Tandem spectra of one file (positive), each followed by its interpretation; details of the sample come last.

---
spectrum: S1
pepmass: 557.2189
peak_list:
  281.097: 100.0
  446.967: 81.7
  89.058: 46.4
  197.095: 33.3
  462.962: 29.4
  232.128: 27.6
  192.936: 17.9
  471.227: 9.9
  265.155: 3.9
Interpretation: Unknown. tR 5.6 min.

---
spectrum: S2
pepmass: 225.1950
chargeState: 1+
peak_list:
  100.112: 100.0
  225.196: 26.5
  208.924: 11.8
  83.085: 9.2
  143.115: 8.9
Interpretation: [M+H]+ of C13H24N2O: Dicyclohexylurea, O=C(NC1CCCCC1)NC1CCCCC1. Class: Organic carbonic acids and derivatives. tR 5.7 min.
Peak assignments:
- 83.085 C6H11+
- 100.112 C6H14N+
- 225.196 C13H25N2O+ precursor
Structure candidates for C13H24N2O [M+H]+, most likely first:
- Dicyclohexylurea, O=C(NC1CCCCC1)NC1CCCCC1 (97%)
- other (3%)

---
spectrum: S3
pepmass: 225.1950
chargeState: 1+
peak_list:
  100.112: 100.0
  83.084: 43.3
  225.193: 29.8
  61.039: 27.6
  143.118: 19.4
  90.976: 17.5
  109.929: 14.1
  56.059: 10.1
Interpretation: [M+H]+ of C13H24N2O: Dicyclohexylurea, O=C(NC1CCCCC1)NC1CCCCC1. Class: Organic carbonic acids and derivatives. tR 5.7 min.
Peak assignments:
- 100.112 C6H14N+
- 143.118 C7H15N2O+ (C6H10 lost)
- 225.193 C13H25N2O+ precursor
Structure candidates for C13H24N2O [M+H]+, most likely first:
- Dicyclohexylurea, O=C(NC1CCCCC1)NC1CCCCC1 (96%)
- other (4%)

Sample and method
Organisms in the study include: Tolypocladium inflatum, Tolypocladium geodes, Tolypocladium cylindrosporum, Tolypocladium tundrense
Mass spectrometer: 6545 Q-TOF LC/MS
Preparation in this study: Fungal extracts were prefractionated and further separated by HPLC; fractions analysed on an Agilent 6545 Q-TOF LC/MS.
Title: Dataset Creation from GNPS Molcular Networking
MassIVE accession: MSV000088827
